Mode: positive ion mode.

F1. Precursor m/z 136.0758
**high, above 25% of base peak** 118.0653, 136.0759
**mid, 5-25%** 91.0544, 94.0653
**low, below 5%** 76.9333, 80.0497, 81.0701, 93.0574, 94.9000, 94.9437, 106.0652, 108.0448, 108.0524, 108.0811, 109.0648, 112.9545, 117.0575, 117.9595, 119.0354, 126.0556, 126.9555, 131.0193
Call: The ion is C8H10NO+. Eluted at 9.6 min.
Annotated peaks: 136.0759: precursor; 118.0653: C8H8N+ (H2O lost); 108.0811: C7H10N+ (CO lost); 94.0653: C6H8N+ (C2H2O lost); 91.0544: C7H7+ (CH3NO lost); 80.0497: C5H6N+ (C3H4O lost)

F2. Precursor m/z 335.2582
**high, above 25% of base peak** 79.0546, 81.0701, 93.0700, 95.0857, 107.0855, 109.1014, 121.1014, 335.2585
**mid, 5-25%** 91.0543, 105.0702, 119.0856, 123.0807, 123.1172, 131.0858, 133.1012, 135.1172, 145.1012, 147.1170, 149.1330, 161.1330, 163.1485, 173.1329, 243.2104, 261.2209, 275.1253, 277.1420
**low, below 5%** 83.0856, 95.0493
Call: The ion is C21H35O3+. Eluted at 9.8 min.
Annotated peaks: 335.2585: precursor; 261.2209: C18H29O+ (C3H6O2 lost); 243.2104: C18H27+ (C3H8O3 lost); 173.1329: C13H17+ (C8H18O3 lost); 163.1485: C12H19+ (C9H16O3 lost); 161.1330: C12H17+ (C9H18O3 lost); 149.1330: C11H17+ (C10H18O3 lost); 147.1170: C11H15+ (C10H20O3 lost); 145.1012: C11H13+ (C10H22O3 lost); 135.1172: C10H15+; 133.1012: C10H13+; 131.0858: C10H11+; 123.1172: C9H15+; 123.0807: C8H11O+; 121.1014: C9H13+; 119.0856: C9H11+; 109.1014: C8H13+; 107.0855: C8H11+; 105.0702: C8H9+; 95.0857: C7H11+; 95.0493: C6H7O+; 93.0700: C7H9+; 91.0543: C7H7+; 83.0856: C6H11+; 81.0701: C6H9+; 79.0546: C6H7+

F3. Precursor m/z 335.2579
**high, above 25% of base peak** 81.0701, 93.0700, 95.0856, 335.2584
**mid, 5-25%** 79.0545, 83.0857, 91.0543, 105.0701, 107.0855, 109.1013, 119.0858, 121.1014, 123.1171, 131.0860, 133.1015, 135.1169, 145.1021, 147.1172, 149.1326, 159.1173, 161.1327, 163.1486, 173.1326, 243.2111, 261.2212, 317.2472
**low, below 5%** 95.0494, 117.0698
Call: The ion is C21H35O3+. Eluted at 10.1 min.
Annotated peaks: 335.2584: precursor; 317.2472: C21H33O2+ (H2O lost); 261.2212: C18H29O+ (C3H6O2 lost); 243.2111: C18H27+ (C3H8O3 lost); 173.1326: C13H17+ (C8H18O3 lost); 163.1486: C12H19+ (C9H16O3 lost); 161.1327: C12H17+ (C9H18O3 lost); 159.1173: C12H15+ (C9H20O3 lost); 149.1326: C11H17+ (C10H18O3 lost); 147.1172: C11H15+ (C10H20O3 lost); 145.1021: C11H13+ (C10H22O3 lost); 135.1169: C10H15+; 133.1015: C10H13+; 131.0860: C10H11+; 123.1171: C9H15+; 121.1014: C9H13+; 119.0858: C9H11+; 117.0698: C9H9+; 109.1013: C8H13+; 107.0855: C8H11+; 105.0701: C8H9+; 95.0856: C7H11+; 95.0494: C6H7O+; 93.0700: C7H9+; 91.0543: C7H7+; 83.0857: C6H11+; 81.0701: C6H9+; 79.0545: C6H7+

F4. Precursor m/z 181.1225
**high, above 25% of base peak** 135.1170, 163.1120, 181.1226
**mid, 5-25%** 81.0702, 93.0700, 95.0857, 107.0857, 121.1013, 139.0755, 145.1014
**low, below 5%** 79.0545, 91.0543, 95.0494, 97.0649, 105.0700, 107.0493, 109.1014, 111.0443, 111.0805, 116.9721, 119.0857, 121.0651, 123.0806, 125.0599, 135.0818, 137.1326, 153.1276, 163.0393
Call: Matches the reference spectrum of Dihydroactinidiolide. Formula C11H16O2, ion [M+H]+, structure CC1(C)CCCC2(C)OC(=O)C=C12. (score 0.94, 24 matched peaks). Eluted at 10.4 min.
Annotated peaks: 181.1226: precursor; 163.1120: C11H15O+ (H2O lost); 153.1276: C10H17O+ (CO lost); 145.1014: C11H13+ (2 H2O lost); 139.0755: C8H11O2+ (C3H6 lost); 137.1326: C10H17+ (CO2 lost); 135.1170: C10H15+ (CH2O2 lost); 125.0599: C7H9O2+ (C4H8 lost); 123.0806: C8H11O+ (C3H6O lost); 121.1013: C9H13+ (C2H4O2 lost); 121.0651: C8H9O+ (C3H8O lost); 119.0857: C9H11+ (C2H6O2 lost); 111.0443: C6H7O2+ (C5H10 lost); 109.1014: C8H13+ (C3H4O2 lost); 107.0857: C8H11+ (C3H6O2 lost); 107.0493: C7H7O+ (C4H10O lost); 105.0700: C8H9+ (C3H8O2 lost); 97.0649: C6H9O+ (C5H8O lost); 95.0857: C7H11+ (C4H6O2 lost); 93.0700: C7H9+ (C4H8O2 lost); 91.0543: C7H7+ (C4H10O2 lost); 81.0702: C6H9+ (C5H8O2 lost); 79.0545: C6H7+ (C5H10O2 lost)

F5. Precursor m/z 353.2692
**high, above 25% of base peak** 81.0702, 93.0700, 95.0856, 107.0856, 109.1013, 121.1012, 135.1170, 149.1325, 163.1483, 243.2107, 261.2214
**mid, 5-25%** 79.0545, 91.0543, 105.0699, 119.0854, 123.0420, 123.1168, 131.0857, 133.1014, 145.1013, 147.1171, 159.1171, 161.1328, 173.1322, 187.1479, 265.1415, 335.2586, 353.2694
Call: The ion is C21H37O4+. Class: Fatty Acyls. Eluted at 10.9 min.
Annotated peaks: 353.2694: precursor; 335.2586: C21H35O3+ (H2O lost); 261.2214: C18H29O+ (C3H8O3 lost); 243.2107: C18H27+ (C3H10O4 lost); 187.1479: C14H19+ (C7H18O4 lost); 173.1322: C13H17+ (C8H20O4 lost); 163.1483: C12H19+ (C9H18O4 lost); 161.1328: C12H17+ (C9H20O4 lost); 159.1171: C12H15+ (C9H22O4 lost); 149.1325: C11H17+; 147.1171: C11H15+; 145.1013: C11H13+; 135.1170: C10H15+; 133.1014: C10H13+; 131.0857: C10H11+; 123.1168: C9H15+; 121.1012: C9H13+; 119.0854: C9H11+; 109.1013: C8H13+; 107.0856: C8H11+; 105.0699: C8H9+; 95.0856: C7H11+; 93.0700: C7H9+; 91.0543: C7H7+; 81.0702: C6H9+; 79.0545: C6H7+

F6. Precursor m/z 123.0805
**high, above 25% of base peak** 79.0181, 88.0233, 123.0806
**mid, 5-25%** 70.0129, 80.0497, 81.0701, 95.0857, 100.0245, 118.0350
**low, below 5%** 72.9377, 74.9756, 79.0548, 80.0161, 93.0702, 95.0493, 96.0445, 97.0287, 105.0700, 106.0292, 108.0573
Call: Likely formula C8H10O ([M+H]+, ion C8H11O+). Eluted at 11.0 min.
Annotated peaks: 123.0806: precursor; 95.0857: C7H11+ (CO lost); 95.0493: C6H7O+ (C2H4 lost); 81.0701: C6H9+ (C2H2O lost); 79.0181: C5H3O+ (C3H8 lost)

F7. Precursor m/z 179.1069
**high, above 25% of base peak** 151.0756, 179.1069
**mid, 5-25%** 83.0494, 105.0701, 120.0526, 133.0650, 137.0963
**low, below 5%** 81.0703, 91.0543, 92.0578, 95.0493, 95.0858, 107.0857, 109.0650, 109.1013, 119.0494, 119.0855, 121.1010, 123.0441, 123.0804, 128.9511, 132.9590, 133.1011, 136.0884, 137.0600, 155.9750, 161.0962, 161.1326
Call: The ion is C11H15O2+. Eluted at 11.1 min.
Annotated peaks: 179.1069: precursor; 161.0962: C11H13O+ (H2O lost); 151.0756: C9H11O2+ (C2H4 lost); 137.0963: C9H13O+ (C2H2O lost); 137.0600: C8H9O2+ (C3H6 lost); 133.1011: C10H13+ (CH2O2 lost); 133.0650: C9H9O+ (C2H6O lost); 123.0804: C8H11O+ (C3H4O lost); 123.0441: C7H7O2+ (C4H8 lost); 121.1010: C9H13+ (C2H2O2 lost); 119.0855: C9H11+ (C2H4O2 lost); 119.0494: C8H7O+ (C3H8O lost); 109.1013: C8H13+ (C3H2O2 lost); 109.0650: C7H9O+ (C4H6O lost); 105.0701: C8H9+ (C3H6O2 lost); 95.0858: C7H11+ (C4H4O2 lost); 95.0493: C6H7O+ (C5H8O lost); 91.0543: C7H7+ (C4H8O2 lost); 83.0494: C5H7O+ (C6H8O lost); 81.0703: C6H9+ (C5H6O2 lost)

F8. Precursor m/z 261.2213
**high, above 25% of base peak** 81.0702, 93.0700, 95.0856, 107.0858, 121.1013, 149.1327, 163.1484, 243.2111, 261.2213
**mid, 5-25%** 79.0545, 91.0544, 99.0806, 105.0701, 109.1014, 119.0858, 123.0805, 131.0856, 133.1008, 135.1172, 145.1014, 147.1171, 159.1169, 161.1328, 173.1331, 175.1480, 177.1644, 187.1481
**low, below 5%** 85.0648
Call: The ion is C18H29O+. Class: Fatty Acyls. Eluted at 12.0 min.
Annotated peaks: 261.2213: precursor; 243.2111: C18H27+ (H2O lost); 187.1481: C14H19+ (C4H10O lost); 177.1644: C13H21+ (C5H8O lost); 175.1480: C13H19+ (C5H10O lost); 173.1331: C13H17+ (C5H12O lost); 163.1484: C12H19+ (C6H10O lost); 161.1328: C12H17+ (C6H12O lost); 159.1169: C12H15+ (C6H14O lost); 149.1327: C11H17+ (C7H12O lost); 147.1171: C11H15+ (C7H14O lost); 145.1014: C11H13+ (C7H16O lost); 135.1172: C10H15+ (C8H14O lost); 133.1008: C10H13+ (C8H16O lost); 131.0856: C10H11+ (C8H18O lost); 123.0805: C8H11O+ (C10H18 lost); 121.1013: C9H13+ (C9H16O lost); 119.0858: C9H11+ (C9H18O lost); 109.1014: C8H13+ (C10H16O lost); 107.0858: C8H11+ (C10H18O lost); 105.0701: C8H9+ (C10H20O lost); 99.0806: C6H11O+ (C12H18 lost); 95.0856: C7H11+ (C11H18O lost); 93.0700: C7H9+ (C11H20O lost); 91.0544: C7H7+ (C11H22O lost); 85.0648: C5H9O+ (C13H20 lost); 81.0702: C6H9+ (C12H20O lost); 79.0545: C6H7+ (C12H22O lost)

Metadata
Mass spectrometer: Q Exactive
Study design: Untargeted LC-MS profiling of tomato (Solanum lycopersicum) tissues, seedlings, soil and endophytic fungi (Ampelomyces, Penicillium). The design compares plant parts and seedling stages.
Sample: method: Scherzo column, positive ESI, Q Exactive; run type: blank
Study: Tomato Endophyte Positive Mode
